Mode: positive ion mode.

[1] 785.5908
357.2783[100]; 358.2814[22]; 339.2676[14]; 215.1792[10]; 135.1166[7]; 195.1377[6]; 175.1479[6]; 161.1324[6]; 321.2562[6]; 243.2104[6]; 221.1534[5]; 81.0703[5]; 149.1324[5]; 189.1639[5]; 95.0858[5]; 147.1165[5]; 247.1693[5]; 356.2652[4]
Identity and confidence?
Ion formula C48H81O8+; adduct and structure open. Retention time: 5.8 min.
Peak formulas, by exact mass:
- 81.0703 C6H9+
- 95.0858 C7H11+
- 135.1166 C10H15+
- 147.1165 C11H15+
- 149.1324 C11H17+
- 161.1324 C12H17+
- 175.1479 C13H19+
- 189.1639 C14H21+
- 195.1377 C12H19O2+
- 215.1792 C16H23+
- 221.1534 C14H21O2+
- 243.2104 C18H27+
- 247.1693 C16H23O2+
- 339.2676 C24H35O+
- 357.2783 C24H37O2+
Chance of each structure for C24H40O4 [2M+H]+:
- Deoxycholic acid, CC(CCC(=O)O)C1CCC2C3CCC4CC(O)CCC4(C)C3CC(O)C12C, p=0.30
- ChenoDeoxyCholic acid, CC(CCC(=O)O)C1CCC2C3C(O)CC4CC(O)CCC4(C)C3CCC12C, p=0.13
- Hyodeoxycholic acid, CC(CCC(=O)O)C1CCC2C3CC(O)C4CC(O)CCC4(C)C3CCC12C, p=0.05
- CC(CCC(=O)O)C1CCC2C3CCC4CC(O)CCC4(C)C3C(O)CC12C, p=0.04
- 1beta,3alpha-Dihydroxy-5beta-cholan-24-oic Acid, CC(CCC(=O)O)C1CCC2C3CCC4CC(O)CC(O)C4(C)C3CCC12C, p=0.03
- other, p=0.45

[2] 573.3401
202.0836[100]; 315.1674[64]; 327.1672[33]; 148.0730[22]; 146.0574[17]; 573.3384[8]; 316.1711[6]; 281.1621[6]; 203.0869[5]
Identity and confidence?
Unassigned. Retention time: 5.8 min.

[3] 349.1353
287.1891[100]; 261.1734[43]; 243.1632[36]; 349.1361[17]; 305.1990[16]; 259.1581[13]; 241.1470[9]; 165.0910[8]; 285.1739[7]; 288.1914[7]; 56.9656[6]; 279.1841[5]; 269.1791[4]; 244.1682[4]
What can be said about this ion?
No confident match or formula. Retention time: 6.1 min.

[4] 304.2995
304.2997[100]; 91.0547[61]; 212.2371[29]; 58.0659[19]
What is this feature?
[M]+ of C21H38N: Benzododecinium, CCCCCCCCCCCC[N+](C)(C)Cc1ccccc1, or an isomer much like it. Retention time: 6.2 min.
Peak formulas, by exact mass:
- 58.0659 C3H8N+
- 91.0547 C7H7+
- 212.2371 C14H30N+ (loss of C7H8)
- 304.2997 C21H38N+ precursor
Chance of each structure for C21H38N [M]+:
- Benzododecinium, CCCCCCCCCCCC[N+](C)(C)Cc1ccccc1, p=0.97
- other, p=0.03

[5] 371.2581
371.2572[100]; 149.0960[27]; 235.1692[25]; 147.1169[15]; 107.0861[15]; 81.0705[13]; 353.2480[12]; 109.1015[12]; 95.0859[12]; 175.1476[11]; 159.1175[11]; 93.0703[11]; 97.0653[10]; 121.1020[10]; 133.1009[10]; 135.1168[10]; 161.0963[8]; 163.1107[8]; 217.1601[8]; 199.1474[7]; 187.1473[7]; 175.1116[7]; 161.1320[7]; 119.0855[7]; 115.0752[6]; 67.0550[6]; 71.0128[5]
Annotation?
Ion formula C24H35O3+; adduct and structure open. Retention time: 6.2 min.
Peak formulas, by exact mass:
- 67.0550 C5H7+
- 71.0128 C3H3O2+
- 81.0705 C6H9+
- 93.0703 C7H9+
- 95.0859 C7H11+
- 97.0653 C6H9O+
- 107.0861 C8H11+
- 109.1015 C8H13+
- 115.0752 C6H11O2+
- 119.0855 C9H11+
- 121.1020 C9H13+
- 133.1009 C10H13+
- 135.1168 C10H15+
- 147.1169 C11H15+
- 149.0960 C10H13O+
- 159.1175 C12H15+
- 161.0963 C11H13O+
- 161.1320 C12H17+
- 175.1116 C12H15O+
- 175.1476 C13H19+
- 199.1474 C15H19+
- 235.1692 C15H23O2+
- 353.2480 C24H33O2+ (loss of H2O)
- 371.2572 C24H35O3+ precursor

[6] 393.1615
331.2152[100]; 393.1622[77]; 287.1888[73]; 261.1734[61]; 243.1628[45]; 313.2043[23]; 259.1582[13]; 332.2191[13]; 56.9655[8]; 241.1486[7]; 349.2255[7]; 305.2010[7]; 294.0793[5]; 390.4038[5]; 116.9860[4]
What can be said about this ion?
No confident match or formula. Retention time: 6.3 min.

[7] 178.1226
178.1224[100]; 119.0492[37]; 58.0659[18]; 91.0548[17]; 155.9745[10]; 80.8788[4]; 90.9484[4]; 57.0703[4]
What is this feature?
Ion formula C11H16NO+; adduct and structure open. Retention time: 6.3 min.
Peak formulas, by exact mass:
- 57.0703 C4H9+
- 58.0659 C3H8N+
- 91.0548 C7H7+ (loss of C4H9NO)
- 119.0492 C8H7O+ (loss of C3H9N)
- 178.1224 C11H16NO+ precursor
Chance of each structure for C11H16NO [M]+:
- (3-formylphenyl)methyl-trimethylazanium, C[N+](C)(C)Cc1cccc(C=O)c1, p=0.34
- (2-formylphenyl)methyl-trimethylazanium, C[N+](C)(C)Cc1ccccc1C=O, p=0.27
- trimethyl(phenacyl)azanium, C[N+](C)(C)CC(=O)c1ccccc1, p=0.16
- (4-formylphenyl)methyl-trimethylazanium, C[N+](C)(C)Cc1ccc(C=O)cc1, p=0.04
- other, p=0.19

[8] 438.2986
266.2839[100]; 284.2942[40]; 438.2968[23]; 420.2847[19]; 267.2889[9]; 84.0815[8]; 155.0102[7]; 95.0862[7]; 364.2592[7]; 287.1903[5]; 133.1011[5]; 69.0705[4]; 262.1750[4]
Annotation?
C21H44NO6P, [M+H]+: LPE O-16:1 or an isomer (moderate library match). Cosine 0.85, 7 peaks. Retention time: 6.4 min.
Peak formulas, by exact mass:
- 84.0815 C5H10N+
- 95.0862 C7H11+
- 155.0102 C3H8O5P+
- 266.2839 C18H36N+
- 284.2942 C18H38NO+
- 438.2968 C21H45NO6P+ precursor

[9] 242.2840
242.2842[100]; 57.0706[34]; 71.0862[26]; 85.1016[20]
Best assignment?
Ion formula C16H36N+; adduct and structure open. Retention time: 6.5 min.
Peak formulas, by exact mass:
- 57.0706 C4H9+
- 71.0862 C5H11+
- 85.1016 C6H13+
- 242.2842 C16H36N+ precursor

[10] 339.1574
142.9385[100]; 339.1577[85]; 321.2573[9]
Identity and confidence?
No annotation. Retention time: 6.5 min.

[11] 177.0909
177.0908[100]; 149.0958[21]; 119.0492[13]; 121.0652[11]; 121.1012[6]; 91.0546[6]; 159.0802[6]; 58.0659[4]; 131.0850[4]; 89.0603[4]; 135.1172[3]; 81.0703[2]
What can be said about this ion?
Ion formula C11H13O2+; adduct and structure open. Possibly formed in the source. Retention time: 6.5 min.
Peak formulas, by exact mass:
- 81.0703 C6H9+ (loss of C5H4O2)
- 91.0546 C7H7+ (loss of C4H6O2)
- 119.0492 C8H7O+ (loss of C3H6O)
- 121.0652 C8H9O+ (loss of C3H4O)
- 121.1012 C9H13+ (loss of C2O2)
- 131.0850 C10H11+ (loss of CH2O2)
- 149.0958 C10H13O+ (loss of CO)
- 159.0802 C11H11O+ (loss of H2O)
- 177.0908 C11H13O2+ precursor

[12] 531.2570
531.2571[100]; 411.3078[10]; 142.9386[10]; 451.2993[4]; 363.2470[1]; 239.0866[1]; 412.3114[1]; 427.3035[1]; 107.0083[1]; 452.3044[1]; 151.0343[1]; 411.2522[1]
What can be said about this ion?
Unassigned. Retention time: 6.5 min.

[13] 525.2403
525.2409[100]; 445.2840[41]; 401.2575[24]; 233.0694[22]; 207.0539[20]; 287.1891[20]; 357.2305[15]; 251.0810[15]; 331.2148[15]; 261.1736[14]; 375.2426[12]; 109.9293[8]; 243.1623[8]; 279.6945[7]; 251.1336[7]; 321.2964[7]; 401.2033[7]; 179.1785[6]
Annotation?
Unknown. Retention time: 6.5 min.

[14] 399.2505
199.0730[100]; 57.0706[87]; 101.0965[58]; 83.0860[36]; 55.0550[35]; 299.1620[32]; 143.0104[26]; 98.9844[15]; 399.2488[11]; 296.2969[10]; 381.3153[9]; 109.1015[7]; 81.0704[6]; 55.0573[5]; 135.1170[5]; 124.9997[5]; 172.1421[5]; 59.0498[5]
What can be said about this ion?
C18H39O7P, seen as [M+H]+; assigned to Tri(butoxyethyl)phosphate, CCCCOCCOP(=O)(OCCOCCCC)OCCOCCCC. Retention time: 6.5 min.
Peak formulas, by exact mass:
- 55.0550 C4H7+
- 57.0706 C4H9+ from *CCCC
- 59.0498 C3H7O+
- 81.0704 C6H9+
- 83.0860 C6H11+
- 98.9844 H4O4P+
- 101.0965 C6H13O+ from *CCOCCCC
- 109.1015 C8H13+
- 124.9997 C2H6O4P+
- 135.1170 C10H15+
- 143.0104 C2H8O5P+
- 199.0730 C6H16O5P+
- 299.1620 C12H28O6P+ from *OP(=O)(OCCOCCCC)OCCOCCCC
- 399.2488 C18H40O7P+ precursor
Chance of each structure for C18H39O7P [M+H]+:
- Tri(butoxyethyl)phosphate, CCCCOCCOP(=O)(OCCOCCCC)OCCOCCCC, p=0.96
- other, p=0.04

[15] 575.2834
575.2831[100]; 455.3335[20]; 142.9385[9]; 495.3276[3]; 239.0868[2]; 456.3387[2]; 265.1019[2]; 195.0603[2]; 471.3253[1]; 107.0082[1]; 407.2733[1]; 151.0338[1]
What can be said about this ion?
Unassigned. Retention time: 6.6 min.

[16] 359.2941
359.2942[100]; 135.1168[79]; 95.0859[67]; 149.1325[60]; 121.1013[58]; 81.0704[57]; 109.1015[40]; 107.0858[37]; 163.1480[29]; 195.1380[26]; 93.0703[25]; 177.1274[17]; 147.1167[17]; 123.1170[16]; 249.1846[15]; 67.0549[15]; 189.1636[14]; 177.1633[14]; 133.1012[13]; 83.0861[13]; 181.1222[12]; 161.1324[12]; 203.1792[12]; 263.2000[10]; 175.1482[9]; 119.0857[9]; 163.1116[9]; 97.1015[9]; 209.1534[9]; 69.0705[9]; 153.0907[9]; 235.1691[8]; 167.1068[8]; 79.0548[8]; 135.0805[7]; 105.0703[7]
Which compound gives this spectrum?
Lithocholic acid, C24H40O3, [M+H-H2O]+, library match (level 2). SMILES C1CC2(C)C(CCC3C2CCC2(C)C(C(C)CCC(=O)O)CCC32)CC1O. Retention time: 6.6 min.
Peak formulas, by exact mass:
- 67.0549 C5H7+
- 69.0705 C5H9+
- 79.0548 C6H7+
- 81.0704 C6H9+
- 83.0861 C6H11+
- 93.0703 C7H9+
- 95.0859 C7H11+
- 97.1015 C7H13+
- 105.0703 C8H9+
- 107.0858 C8H11+
- 109.1015 C8H13+
- 119.0857 C9H11+
- 121.1013 C9H13+
- 123.1170 C9H15+
- 133.1012 C10H13+
- 135.0805 C9H11O+
- 135.1168 C10H15+
- 147.1167 C11H15+
- 149.1325 C11H17+
- 153.0907 C9H13O2+
- 161.1324 C12H17+
- 163.1116 C11H15O+
- 163.1480 C12H19+
- 167.1068 C10H15O2+
- 175.1482 C13H19+
- 177.1274 C12H17O+
- 177.1633 C13H21+
- 181.1222 C11H17O2+
- 189.1636 C14H21+
- 195.1380 C12H19O2+
- 203.1792 C15H23+
- 209.1534 C13H21O2+
- 235.1691 C15H23O2+
- 249.1846 C16H25O2+
- 263.2000 C17H27O2+ (loss of C7H12)
- 359.2942 C24H39O2+ precursor

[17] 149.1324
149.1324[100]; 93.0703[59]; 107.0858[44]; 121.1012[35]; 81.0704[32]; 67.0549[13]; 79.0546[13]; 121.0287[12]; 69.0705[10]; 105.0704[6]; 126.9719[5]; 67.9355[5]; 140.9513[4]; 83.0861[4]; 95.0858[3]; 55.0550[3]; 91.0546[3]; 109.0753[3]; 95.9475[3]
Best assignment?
Ion formula C11H17+; adduct and structure open. Retention time: 6.6 min.
Peak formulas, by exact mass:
- 55.0550 C4H7+ (loss of C7H10)
- 67.0549 C5H7+ (loss of C6H10)
- 69.0705 C5H9+ (loss of C6H8)
- 79.0546 C6H7+ (loss of C5H10)
- 81.0704 C6H9+ (loss of C5H8)
- 83.0861 C6H11+ (loss of C5H6)
- 91.0546 C7H7+ (loss of C4H10)
- 93.0703 C7H9+ (loss of C4H8)
- 95.0858 C7H11+ (loss of C4H6)
- 105.0704 C8H9+ (loss of C3H8)
- 107.0858 C8H11+ (loss of C3H6)
- 121.1012 C9H13+ (loss of C2H4)
- 149.1324 C11H17+ precursor

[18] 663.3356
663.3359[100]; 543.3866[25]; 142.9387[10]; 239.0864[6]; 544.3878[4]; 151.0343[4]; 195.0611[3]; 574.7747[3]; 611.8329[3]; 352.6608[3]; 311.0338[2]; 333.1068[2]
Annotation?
No annotation. Retention time: 6.6 min.

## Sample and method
Sample origin: Rattus norvegicus
Instrument: Q Exactive
Time: time point 3
Latitude and longitude as deposited: 42.06 N, 87.67 W
Strain: Sprague Dawley
Sleep: ad libitum
Method: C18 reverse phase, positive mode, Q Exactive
Material: feces
Treatment: prebiotic diet (GOS and polydextrose)
Extract: methanol-water methanol-water (1:1)
Data set: ONR Primary - Stool and Plasma
